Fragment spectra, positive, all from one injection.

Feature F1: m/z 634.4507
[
89.060 / 100% C4H9O2+
133.086 / 70% C6H13O3+
291.231 / 35% C19H31O2+
247.205 / 27% C17H27O+
121.064 / 23% C8H9O+
85.101 / 20% C6H13+
177.112 / 18% C8H17O4+
87.044 / 17% C4H7O2+
165.091 / 14% C10H13O2+
147.080 / 12% C10H11O+
617.425 / 8% C33H61O10+
131.070 / 7% C6H11O3+
149.096 / 7% C10H13O+
335.257 / 6% C21H35O3+
]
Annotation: [M+NH4]+, C33H60O10, CCCCCCCCCc1ccc(OCCOCCOCCOCCOCCOCCOCCOCCOCCO)cc1, Nonoxynol-9 [level 2]. Retention 5.6 min.

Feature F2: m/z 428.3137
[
428.315 / 100% C27H42NO3+ precursor
91.054 / 15% C7H7+
336.252 / 12% C20H34NO3+
116.107 / 8% C6H14NO+
300.196 / 2% C19H26NO2+
354.242 / 2% C23H32NO2+
113.059 / 2% C6H9O2+
340.228 / 1%
262.181 / 1%
135.104 / 1%
357.268 / 1%
410.304 / 1%
]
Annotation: Ion formula C27H42NO3+; adduct and structure open. Retention 4.0 min.

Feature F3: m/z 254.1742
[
119.085 / 100% C9H11+
91.054 / 50% C7H7+
159.117 / 23% C12H15+
135.026 / 23%
201.127 / 22% C14H17O+
219.138 / 13% C14H19O2+
205.031 / 7%
157.101 / 6% C12H13+
183.116 / 6% C14H15+
171.117 / 6% C13H15+
209.062 / 5%
145.101 / 4% C11H13+
173.132 / 4% C13H17+
]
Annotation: C14H24NO3+; most likely C14H20O3 as [M+NH4]+. No structure assigned. Retention 3.0 min.

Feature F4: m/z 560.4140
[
89.059 / 100%
133.085 / 71%
121.064 / 44% C8H9O+
305.246 / 34% C20H33O2+
165.090 / 30% C10H13O2+
85.101 / 25% C6H13+
261.220 / 24% C18H29O+
403.231 / 21% C20H35O8+
177.112 / 20%
543.387 / 16% C30H55O8+
209.116 / 14% C12H17O3+
147.080 / 12% C10H11O+
87.044 / 10% C4H7O2+
349.273 / 7%
]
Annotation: C30H58NO8+; most likely C30H54O8 as [M+NH4]+. No structure assigned. Retention 5.9 min.

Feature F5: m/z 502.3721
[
89.060 / 100%
121.064 / 80% C8H9O+
133.085 / 70%
165.091 / 51% C10H13O2+
359.206 / 43% C18H31O7+
291.231 / 30%
485.346 / 19% C27H49O7+
147.080 / 18% C10H11O+
177.112 / 18%
209.117 / 17% C12H17O3+
135.080 / 15% C9H11O+
247.205 / 14% C17H27O+
149.096 / 14% C10H13O+
85.101 / 13% C6H13+
]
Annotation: Ion formula C27H52NO7+; adduct and structure open. Retention 5.7 min.

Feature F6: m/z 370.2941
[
227.127 / 100% C12H19O4+
121.064 / 96% C8H9O+
165.091 / 69% C10H13O2+
89.060 / 45%
133.086 / 31%
93.070 / 11% C7H9+
139.075 / 11% C8H11O2+
85.101 / 10% C6H13+
291.231 / 8% C19H31O2+
147.080 / 7% C10H11O+
209.117 / 6%
353.268 / 5% C21H37O4+
183.101 / 4%
135.080 / 4%
]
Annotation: C21H40NO4+; most likely C21H36O4 as [M+NH4]+. No structure assigned. Likely class: Phenol ethers. Retention 5.9 min.
Chance of each structure for C21H36O4 [M+NH4]+: CCCCCCC(C)(C)c1ccc(OCCOCCOCCO)cc1: 29%; not listed: 71%

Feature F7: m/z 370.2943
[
227.127 / 100% C12H19O4+
121.064 / 83% C8H9O+
165.091 / 61% C10H13O2+
89.060 / 33%
85.101 / 24% C6H13+
133.086 / 21%
93.070 / 9% C7H9+
139.075 / 8% C8H11O2+
209.117 / 5%
147.080 / 5% C10H11O+
]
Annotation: C21H40NO4+; most likely C21H36O4 as [M+NH4]+. No structure assigned. Likely class: Phenol ethers. Retention 5.7 min.
Chance of each structure for C21H36O4 [M+NH4]+: CCCCCCC(C)(C)c1ccc(OCCOCCOCCO)cc1: 29%; not listed: 71%

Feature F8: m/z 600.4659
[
89.060 / 100% C4H9O2+
133.086 / 58% C6H13O3+
177.112 / 19% C8H17O4+
85.101 / 18% C6H13+
257.247 / 8% C16H33O2+
117.091 / 8% C6H13O2+
87.044 / 6% C4H7O2+
583.441 / 6% C30H63O10+
301.273 / 5% C18H37O3+
97.101 / 4% C7H13+
111.117 / 4%
221.138 / 3%
]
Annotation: Ion formula C30H66NO10+; adduct and structure open. Likely class: Organooxygen compounds. Retention 5.4 min.

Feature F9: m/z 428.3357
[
271.153 / 100% C14H23O5+
121.064 / 67% C8H9O+
165.090 / 46% C10H13O2+
89.059 / 46%
85.101 / 27% C6H13+
133.085 / 26%
209.117 / 13% C12H17O3+
93.070 / 7% C7H9+
177.112 / 7%
411.309 / 6% C24H43O5+
147.080 / 5% C10H11O+
183.101 / 5% C10H15O3+
305.246 / 5%
261.220 / 4%
]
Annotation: C24H46NO5+; most likely C24H42O5 as [M+NH4]+. No structure assigned. Retention 5.9 min.

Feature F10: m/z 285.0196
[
156.011 / 100% C6H6NO2S+
108.044 / 37% C6H6NO+
285.020 / 16% C10H10ClN4O2S+ precursor
92.049 / 7% C6H6N+
130.016 / 4% C4H5ClN3+
]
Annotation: C10H9ClN4O2S, seen as [M+H]+. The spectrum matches Sulfachloropyridazine, O=S(=O)(Nc1ccc(Cl)nn1)c1ccc(N)cc1 (MSI level 2). Retention 2.2 min.

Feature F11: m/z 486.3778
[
89.060 / 100%
121.064 / 76% C8H9O+
133.086 / 62%
315.179 / 49% C16H27O6+
165.091 / 41% C10H13O2+
486.378 / 37% C27H52NO6+ precursor
441.320 / 25% C25H45O6+
122.068 / 22%
166.094 / 15%
291.231 / 15%
209.117 / 15% C12H17O3+
292.234 / 15%
85.101 / 14% C6H13+
135.080 / 14% C9H11O+
]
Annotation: C27H52NO6+; most likely C27H48O6 as [M+NH4]+. No structure assigned. Retention 5.7 min.

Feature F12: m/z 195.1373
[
121.101 / 100% C9H13+
177.127 / 80% C12H17O+
149.132 / 64% C11H17+
159.117 / 60% C12H15+
109.958 / 42%
109.101 / 41% C8H13+
107.085 / 37% C8H11+
137.096 / 25% C9H13O+
153.102 / 23%
83.086 / 20% C6H11+
135.116 / 18% C10H15+
95.085 / 17% C7H11+
93.070 / 17% C7H9+
81.070 / 14% C6H9+
]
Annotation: Ion formula C12H19O2+; adduct and structure open. Retention 3.0 min.

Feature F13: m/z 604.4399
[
89.059 / 100%
133.085 / 74%
305.246 / 39% C20H33O2+
121.064 / 31% C8H9O+
261.220 / 30% C18H29O+
85.101 / 27% C6H13+
165.090 / 22% C10H13O2+
177.112 / 21%
87.044 / 15% C4H7O2+
587.414 / 14% C32H59O9+
147.080 / 13% C10H11O+
447.258 / 9%
209.117 / 8% C12H17O3+
349.273 / 6%
]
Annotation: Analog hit: Nonoxynol-9 | CCCCCCCCCc1ccc(OCCOCCOCCOCCOCCOCCOCCOCCOCCO)cc1 | [M+NH4]+ | delta -30.0106 | -CH2O. So [M+NH4]+ of C32H58O9. The scaffold is a hypothesis. Retention 5.7 min.

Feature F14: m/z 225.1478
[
95.085 / 100% C7H11+
109.101 / 89% C8H13+
81.070 / 82% C6H9+
121.101 / 68% C9H13+
109.064 / 66% C7H9O+
165.127 / 61% C11H17O+
197.095 / 61%
123.116 / 60% C9H15+
149.132 / 59% C11H17+
137.132 / 59% C10H17+
107.085 / 58% C8H11+
156.975 / 56%
207.136 / 52%
83.086 / 52% C6H11+
]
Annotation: Ion formula C13H21O3+; adduct and structure open. Retention 3.5 min.

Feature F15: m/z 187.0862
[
187.086 / 100% C11H11N2O+ precursor
118.065 / 18% C8H8N+
91.054 / 10% C7H7+
86.096 / 2%
88.021 / 1%
88.112 / 1%
159.091 / 1% C10H11N2+
109.076 / 1%
144.081 / 1% C10H10N+
96.068 / 1%
]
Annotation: C11H11N2O+; most likely C11H10N2O as [M+H]+. No structure assigned. Retention 2.1 min.
Chance of each structure for C11H10N2O [M+H]+: 4-benzylidene-2-methyl-1H-imidazol-5-one, CC1=NC(=Cc2ccccc2)C(=O)N1: 42%; 2-methyl-3H-cycloocta[d]pyrimidin-4-one, Cc1nc2c(c(=O)[nH]1)C=CC=CC=C2: 4%; not listed: 54%

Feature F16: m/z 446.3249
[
446.326 / 100% C27H44NO4+ precursor
91.054 / 13% C7H7+
116.107 / 12% C6H14NO+
134.096 / 5% C9H12N+
135.104 / 4% C9H13N+•
226.144 / 4% C12H20NO3+
338.269 / 2% C20H36NO3+
224.165 / 2%
148.060 / 2% C5H10NO4+
336.252 / 1% C20H34NO3+
428.315 / 1% C27H42NO3+
242.138 / 1% C12H20NO4+
126.055 / 1% C6H8NO2+
316.190 / 1% C19H26NO3+
]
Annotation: Ion formula C27H44NO4+; adduct and structure open. Retention 3.8 min.

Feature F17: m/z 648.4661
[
89.059 / 100%
133.085 / 71%
305.246 / 34% C20H33O2+
121.064 / 26% C8H9O+
261.220 / 25% C18H29O+
85.101 / 24% C6H13+
177.112 / 19%
87.044 / 18% C4H7O2+
165.091 / 15% C10H13O2+
147.080 / 13% C10H11O+
149.096 / 9% C10H13O+
135.080 / 9% C9H11O+
631.439 / 9% C34H63O10+
163.111 / 7% C11H15O+
]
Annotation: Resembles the [M+NH4]+ spectrum of Nonoxynol-9 (CCCCCCCCCc1ccc(OCCOCCOCCOCCOCCOCCOCCOCCOCCO)cc1, m/z 634.4525); the precursor differs by +CH2. That gives C34H62O10 ([M+NH4]+). Reads as one more CH2 (methylated form or homolog). Retention 5.9 min.

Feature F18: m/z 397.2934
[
121.064 / 100% C8H9O+
89.060 / 72%
165.091 / 50% C10H13O2+
271.153 / 38% C14H23O5+
133.086 / 33%
93.070 / 15% C7H9+
85.101 / 13% C6H13+
291.231 / 13% C19H31O2+
147.080 / 12% C10H11O+
135.080 / 12% C9H11O+
209.117 / 11% C12H17O3+
247.205 / 9% C17H27O+
177.112 / 6%
183.101 / 6% C10H15O3+
]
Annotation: Ion formula C23H41O5+; adduct and structure open. Retention 5.8 min.

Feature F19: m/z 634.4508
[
89.059 / 100% C4H9O2+
133.085 / 74% C6H13O3+
291.231 / 38% C19H31O2+
247.205 / 30% C17H27O+
121.064 / 24% C8H9O+
177.112 / 19% C8H17O4+
87.044 / 18% C4H7O2+
165.091 / 16% C10H13O2+
147.080 / 13% C10H11O+
617.424 / 10% C33H61O10+
85.101 / 9% C6H13+
131.070 / 7% C6H11O3+
335.257 / 7% C21H35O3+
209.117 / 6% C12H17O3+
]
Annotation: [M+NH4]+, C33H60O10, CCCCCCCCCc1ccc(OCCOCCOCCOCCOCCOCCOCCOCCOCCO)cc1, Nonoxynol-9 [level 2]. Retention 5.5 min.

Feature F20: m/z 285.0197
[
156.011 / 100% C6H6NO2S+
108.044 / 36% C6H6NO+
285.020 / 17% C10H10ClN4O2S+ precursor
92.049 / 4% C6H6N+
130.016 / 3% C4H5ClN3+
]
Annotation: C10H9ClN4O2S, seen as [M+H]+. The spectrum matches Sulfachloropyridazine, Nc1ccc(S(=O)(=O)Nc2ccc(Cl)nn2)cc1 (MSI level 2). Retention 2.5 min.

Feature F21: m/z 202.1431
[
167.106 / 100% C10H15O2+
149.096 / 32% C10H13O+
107.085 / 30% C8H11+
185.117 / 15% C10H17O3+
121.101 / 13% C9H13+
109.065 / 7% C7H9O+
139.111 / 6% C9H15O+
131.085 / 3%
131.049 / 3%
]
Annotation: C10H20NO3+; most likely C10H16O3 as [M+NH4]+. No structure assigned. Retention 2.2 min.
Chance of each structure for C10H16O3 [M+NH4]+: CC(=O)CCCCC1CCC(=O)O1 (in silico): 17%; CC(=O)CCC1CC(=O)OC1(C)C: 3%; 6,6-dimethyl-5-(2-oxopropyl)oxan-2-one, CC(=O)CC1CCC(=O)OC1(C)C: 3%; not listed: 77%

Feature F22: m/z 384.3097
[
227.127 / 100% C12H19O4+
121.064 / 74% C8H9O+
165.091 / 57% C10H13O2+
85.101 / 34% C6H13+
89.059 / 29%
133.085 / 19%
93.070 / 8% C7H9+
139.075 / 8% C8H11O2+
147.080 / 5% C10H11O+
209.117 / 4% C12H17O3+
]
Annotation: C22H42NO4+; most likely C22H38O4 as [M+NH4]+. No structure assigned. Retention 5.8 min.
Chance of each structure for C22H38O4 [M+NH4]+: 2-[2-(2-decoxyethoxy)ethoxy]ethoxybenzene, CCCCCCCCCCOCCOCCOCCOc1ccccc1: 12%; not listed: 88%

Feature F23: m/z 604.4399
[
89.060 / 100%
133.086 / 72%
121.064 / 41% C8H9O+
305.246 / 35% C20H33O2+
149.096 / 23% C10H13O+
165.091 / 23% C10H13O2+
177.112 / 19%
85.101 / 18% C6H13+
135.080 / 16% C9H11O+
147.080 / 15% C10H11O+
261.220 / 13% C18H29O+
87.044 / 12% C4H7O2+
587.414 / 12% C32H59O9+
163.111 / 11% C11H15O+
]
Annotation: Level 3: related to the [M+NH4]+ ion of Nonoxynol-9, CCCCCCCCCc1ccc(OCCOCCOCCOCCOCCOCCOCCOCCOCCO)cc1, with -CH2O (-30.0106 Da). That gives C32H58O9 ([M+NH4]+). Treat the relationship as a lead only. Retention 6.0 min.

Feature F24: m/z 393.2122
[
120.081 / 100% C8H10N+
86.096 / 46% C5H12N+
110.071 / 21% C5H8N3+
132.101 / 10% C6H14NO2+
228.134 / 9% C10H18N3O3+
205.096 / 9% C11H13N2O2+
121.084 / 9%
177.102 / 8% C10H13N2O+
189.123 / 8% C8H17N2O3+
280.128 / 7% C13H18N3O4+
262.118 / 6% C13H16N3O3+
263.101 / 6% C13H15N2O4+
183.112 / 5% C9H15N2O2+
136.076 / 5% C8H10NO+
]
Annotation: C19H29N4O5+; most likely C19H28N4O5 as [M+H]+. No structure assigned. Retention 2.2 min.

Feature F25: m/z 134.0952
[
134.096 / 100% C9H12N+ precursor
91.054 / 82% C7H7+
106.073 / 22%
121.966 / 9%
102.010 / 9%
99.006 / 8%
105.070 / 5% C8H9+
]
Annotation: Ion formula C9H12N+; adduct and structure open. Retention 4.7 min.

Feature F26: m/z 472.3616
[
315.179 / 100% C16H27O6+
89.059 / 76%
121.064 / 76% C8H9O+
133.085 / 60%
165.090 / 53% C10H13O2+
85.101 / 27% C6H13+
209.117 / 23% C12H17O3+
455.335 / 21% C26H47O6+
305.246 / 17%
261.220 / 16%
177.112 / 10%
147.080 / 9% C10H11O+
93.070 / 8% C7H9+
227.127 / 6% C12H19O4+
]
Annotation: C26H50NO6+; most likely C26H46O6 as [M+NH4]+. No structure assigned. Likely class: Benzene and substituted derivatives. Retention 5.8 min.
Chance of each structure for C26H46O6 [M+NH4]+: CCCCCCCC(C)(C)c1ccc(OCCOCCOCCOCCOCCO)cc1 (in silico): 7%; CCCCCCCCCCc1ccc(OCCOCCOCCOCCOCCO)cc1 (in silico): 6%; not listed: 87%

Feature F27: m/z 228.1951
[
95.085 / 100% C7H11+
175.148 / 73% C13H19+
109.101 / 62% C8H13+
81.070 / 40% C6H9+
83.085 / 37% C6H11+
193.158 / 31% C13H21O+
97.101 / 29% C7H13+
133.101 / 23% C10H13+
119.085 / 19% C9H11+
147.116 / 14% C11H15+
228.195 / 14% C13H26NO2+ precursor
151.148 / 12% C11H19+
93.070 / 12% C7H9+
111.080 / 11% C7H11O+
]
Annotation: Ion formula C13H26NO2+; adduct and structure open. Likely class: Fatty Acyls. Retention 3.8 min.

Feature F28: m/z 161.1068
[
120.080 / 100% C8H10N+
107.073 / 97% C7H9N+•
161.107 / 86% C10H13N2+ precursor
106.065 / 6% C7H8N+
]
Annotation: Ion formula C10H13N2+; adduct and structure open. Retention 3.5 min.

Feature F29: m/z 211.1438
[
211.144 / 100% C11H19N2O2+ precursor
86.096 / 24% C5H12N+
183.149 / 18% C10H19N2O+
98.060 / 7% C5H8NO+
193.133 / 7% C11H17N2O+
138.127 / 7% C9H16N+
155.154 / 6% C9H19N2+
193.097 / 5%
114.091 / 4% C6H12NO+
194.117 / 4% C11H16NO2+
165.102 / 3% C9H13N2O+
105.033 / 3% C7H5O+
166.122 / 3% C10H16NO+
154.073 / 2%
]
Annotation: C11H19N2O2+; most likely C11H18N2O2 as [M+H]+. No structure assigned. Retention 2.0 min.

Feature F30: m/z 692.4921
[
89.059 / 100% C4H9O2+
133.085 / 69% C6H13O3+
305.246 / 32% C20H33O2+
261.220 / 26%
85.101 / 25% C6H13+
87.044 / 21% C4H7O2+
121.064 / 20% C8H9O+
177.112 / 19% C8H17O4+
165.091 / 11% C10H13O2+
147.080 / 11% C10H11O+
131.070 / 8% C6H11O3+
163.111 / 5% C11H15O+
675.466 / 5% C36H67O11+
349.273 / 5% C22H37O3+
]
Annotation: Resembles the [M+NH4]+ spectrum of Nonoxynol-9 (CCCCCCCCCc1ccc(OCCOCCOCCOCCOCCOCCOCCOCCOCCO)cc1, m/z 634.4525); the precursor differs by +C3H6O. Formula C36H66O11, [M+NH4]+. Treat the relationship as a lead only. Retention 5.7 min.

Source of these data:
Sample origin: Homo sapiens
Mass spectrometer: Q Exactive
Extract: methanol-water (1:1)
Material: tooth powder
Clinical group: no disease reported
Method: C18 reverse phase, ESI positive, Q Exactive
Study: phase2 1000 teeth
